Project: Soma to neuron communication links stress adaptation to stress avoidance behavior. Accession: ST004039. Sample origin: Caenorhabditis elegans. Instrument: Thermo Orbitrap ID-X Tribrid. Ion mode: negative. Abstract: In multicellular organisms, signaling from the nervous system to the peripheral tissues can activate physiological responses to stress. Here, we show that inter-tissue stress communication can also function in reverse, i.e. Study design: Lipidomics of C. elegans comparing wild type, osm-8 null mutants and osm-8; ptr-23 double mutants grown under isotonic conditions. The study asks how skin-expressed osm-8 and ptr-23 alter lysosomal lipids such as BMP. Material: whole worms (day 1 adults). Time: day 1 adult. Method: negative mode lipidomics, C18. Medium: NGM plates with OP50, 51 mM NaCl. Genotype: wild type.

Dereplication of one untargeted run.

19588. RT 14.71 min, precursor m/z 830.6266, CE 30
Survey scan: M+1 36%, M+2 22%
TALL [over 33%]: 281.2483 [C18H33O2-] | MEDIUM [8 to 33%]: 756.6027 | SHORT [up to 8%]: 492.3522, 221.8366
Result: C46H89NO9P-; most likely C44H86NO7P as [M+CH3COO]-. No structure assigned. Class: Glycerophospholipids. Confidence 0.95.

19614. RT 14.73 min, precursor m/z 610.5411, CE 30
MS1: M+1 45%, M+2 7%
TALL [over 33%]: 550.5199 [C35H68NO3- (loss of C2H4O2)] | MEDIUM [8 to 33%]: 308.2957 [C20H38NO-], 249.2238, 551.5237, 520.5143, 282.2814, 223.2065 [C15H27O-] | SHORT [up to 8%]: 518.4950 [C34H64NO2- (loss of C3H8O3)], 283.2644 [C18H35O2-], 265.2534 [C18H33O-], 324.2928, 250.9768, 121.0666, 317.3014, 346.8296
Result: C37H72NO5-; most likely C35H69NO3 as [M+CH3COO]-. No structure assigned. Class: Sphingolipids. Confidence 0.99.

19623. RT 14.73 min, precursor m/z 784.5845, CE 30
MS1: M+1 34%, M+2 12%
TALL [over 33%]: 281.2485 [C18H33O2-], 295.2641 [C19H35O2-] | MEDIUM [8 to 33%]: 784.5851 [C44H83NO8P- (precursor)] | SHORT [up to 8%]: 282.2517, 168.0430, 520.3415, 224.0693, 296.2681
Result: C44H83NO8P-; most likely C44H84NO8P as [M-H]-. No structure assigned. Class: Glycerophospholipids. Confidence 0.99.

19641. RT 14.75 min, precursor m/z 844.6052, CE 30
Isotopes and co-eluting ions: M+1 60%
TALL [over 33%]: 281.2484 [C18H33O2-], 295.2645 [C19H35O2-] | MEDIUM [8 to 33%]: 784.5872 [C44H83NO8P- (loss of C2H4O2)] | SHORT [up to 8%]: 650.7984, 267.2328 [C17H31O2-], 309.2808, 520.3369, 456.3528, 296.2680
Result: Lipid: PC 18:1_19:1 (C45H86NO8P, [M+HCOO]-).

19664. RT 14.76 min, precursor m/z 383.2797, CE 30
TALL [over 33%]: 383.2807 [C22H39O5- (precursor)], 89.0388 [C7H5-], 59.0137 [C2H3O2-] | MEDIUM [8 to 33%]: 222.0086, 365.2653
Result: Ion formula C22H39O5-; adduct and structure open. Confidence 0.99.

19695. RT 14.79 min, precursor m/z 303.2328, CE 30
TALL [over 33%]: 59.0139 [C2H3O2-], 303.2325 [C20H31O2- (precursor)], 87.0087 | MEDIUM [8 to 33%]: 73.0294 [C3H5O2-], 67.0646, 78.0535, 60.0295, 99.0444 [C5H7O2-], 71.9831
Result: Ion formula C20H31O2-; adduct and structure open. Possibly formed in the source. Confidence 0.98.

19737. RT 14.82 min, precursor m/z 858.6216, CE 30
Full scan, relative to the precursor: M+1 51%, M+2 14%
TALL [over 33%]: 281.2485 [C18H33O2-], 295.2641 [C19H35O2-] | MEDIUM [8 to 33%]: 784.5858 [C44H83NO8P- (loss of C3H6O2)] | SHORT [up to 8%]: 520.3407 [C26H51NO7P-], 282.2519, 785.5891, 168.0429, 296.2674, 224.0691, 281.2782
Result: Fragments are those of a phosphatidylcholine. Mass fits PC 18:1_19:1, C45H86NO8P, as [M+CH3COO]-.

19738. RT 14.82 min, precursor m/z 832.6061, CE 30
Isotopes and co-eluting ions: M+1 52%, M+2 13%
TALL [over 33%]: 283.2641 [C18H35O2-], 267.2328 [C17H31O2-], 758.5703 [C42H81NO8P- (loss of C3H6O2)] | SHORT [up to 8%]: 295.2634 [C19H35O2-], 284.2674, 759.5777, 255.2341, 492.3069, 508.3430, 168.0428 [C4H11NO4P-], 268.2365, 303.2340, 224.0703, 281.2499
Result: PC 17:1_18:0, C43H84NO8P, [M+CH3COO]-; phosphatidylcholine by its class-specific fragments. Chain lengths come from the fragments; sn-positions and double-bond positions are open.

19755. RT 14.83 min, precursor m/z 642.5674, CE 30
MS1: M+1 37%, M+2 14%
TALL [over 33%]: 582.5476 [C36H72NO4- (loss of C2H4O2)], 340.3205 | MEDIUM [8 to 33%]: 352.3212 [C22H42NO2-], 253.2181 [C16H29O2-], 338.3078, 297.2792 [C19H37O2-], 546.5273, 583.5501 | SHORT [up to 8%]: 322.3101
Result: C38H76NO6-; most likely C36H73NO4 as [M+CH3COO]-. No structure assigned. Class: Sphingolipids. Confidence 0.97.

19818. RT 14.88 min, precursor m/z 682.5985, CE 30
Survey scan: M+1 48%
TALL [over 33%]: 622.5780 [C39H76NO4- (loss of C2H4O2)] | MEDIUM [8 to 33%]: 574.5559 [C38H72NO2-], 623.5860, 380.3541 [C24H46NO2-], 110.0611 [C6H8NO-] | SHORT [up to 8%]: 354.3371 [C22H44NO2-], 236.2369, 249.2234, 396.3542, 590.5513 [C38H72NO3- (loss of C3H8O3)], 281.2861, 223.2085, 443.5443
Result: Ion formula C41H80NO6-; adduct and structure open. Confidence 1.00.

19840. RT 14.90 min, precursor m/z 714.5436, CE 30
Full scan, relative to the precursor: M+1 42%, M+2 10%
TALL [over 33%]: 279.2329 [C18H31O2-] | MEDIUM [8 to 33%]: 714.5443 [C40H77NO7P- (precursor)], 452.3146 [C22H47NO6P-] | SHORT [up to 8%]: 265.2172 [C17H29O2-], 280.2361, 434.3031, 253.2172
Result: C40H77NO7P-; most likely C40H78NO7P as [M-H]-. No structure assigned. Class: Glycerophospholipids. Confidence 0.97.

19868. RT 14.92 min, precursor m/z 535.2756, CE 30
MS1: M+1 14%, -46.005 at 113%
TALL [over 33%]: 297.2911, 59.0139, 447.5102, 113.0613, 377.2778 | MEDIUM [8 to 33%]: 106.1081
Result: Not annotated.

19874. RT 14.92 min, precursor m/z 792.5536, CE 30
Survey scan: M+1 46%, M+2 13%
TALL [over 33%]: 301.2172 [C20H29O2-], 311.2956 [C20H39O2-] | MEDIUM [8 to 33%]: 257.2275 [C19H29-], 508.3407 [C25H51NO7P-], 792.5518 [C45H79NO8P- (precursor)] | SHORT [up to 8%]: 140.0114 [C2H7NO4P-], 196.0380 [C5H11NO5P-], 302.2205, 203.1805 [C15H23-], 312.2987, 490.3298
Result: Head-group and chain ions give phosphatidylethanolamine: PE 20:0_20:5, C45H80NO8P, [M-H]-. Chain lengths come from the fragments; sn-positions and double-bond positions are open.

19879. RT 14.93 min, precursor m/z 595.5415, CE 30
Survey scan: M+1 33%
TALL [over 33%]: 535.5207 [C34H67N2O2- (loss of C2H4O2)] | MEDIUM [8 to 33%]: 297.2902 [C18H37N2O-] | SHORT [up to 8%]: 536.5299, 535.4189, 400.6697, 175.0235, 260.9141, 68.9401
Result: C36H71N2O4-; most likely C34H68N2O2 as [M+CH3COO]-. No structure assigned. Confidence 0.92.
Candidates for C34H68N2O2 [M+CH3COO]-, with the chance of each: N-[2-(hexadecanoylamino)ethyl]hexadecanamide, CCCCCCCCCCCCCCCC(=O)NCCNC(=O)CCCCCCCCCCCCCCC, p=0.18; N-[1-(hexadecanoylamino)ethyl]hexadecanamide, CCCCCCCCCCCCCCCC(=O)NC(C)NC(=O)CCCCCCCCCCCCCCC, p=0.05; something else, p=0.77

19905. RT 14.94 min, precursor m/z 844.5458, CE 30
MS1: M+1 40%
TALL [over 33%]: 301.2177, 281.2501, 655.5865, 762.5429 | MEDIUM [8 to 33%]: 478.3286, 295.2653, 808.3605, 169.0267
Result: No confident match or formula.

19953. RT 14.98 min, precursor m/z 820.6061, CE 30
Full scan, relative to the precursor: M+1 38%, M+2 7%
TALL [over 33%]: 269.2484 [C17H33O2-], 746.5726 | MEDIUM [8 to 33%]: 297.2810, 283.2645 [C18H35O2-], 241.2178 [C15H29O2-], 255.2314 | SHORT [up to 8%]: 305.2512, 270.2531, 168.0439 [C4H11NO4P-], 494.3199, 224.0696, 269.2859, 747.5667
Result: [M+CH3COO]- of PC 17:0_17:0, C42H84NO8P (rule-based lipid annotation). The spectrum gives chain length, not branching or attachment site.

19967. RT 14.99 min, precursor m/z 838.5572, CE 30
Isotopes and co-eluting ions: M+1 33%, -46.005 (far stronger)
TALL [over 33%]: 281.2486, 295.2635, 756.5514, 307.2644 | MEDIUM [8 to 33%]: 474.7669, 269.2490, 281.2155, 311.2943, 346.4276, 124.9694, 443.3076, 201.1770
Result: Not annotated.

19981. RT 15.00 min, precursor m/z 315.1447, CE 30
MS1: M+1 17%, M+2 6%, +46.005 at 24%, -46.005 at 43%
TALL [over 33%]: 59.0137 [C2H3O2-] | MEDIUM [8 to 33%]: 315.1438 [C15H23O7- (precursor)], 87.0088 [C3H3O3-], 113.0612 [C6H9O2-], 87.0453 [C4H7O2-], 255.1939, 202.0844, 60.9375
Result: Ion formula C15H23O7-; adduct and structure open. Confidence 0.95.
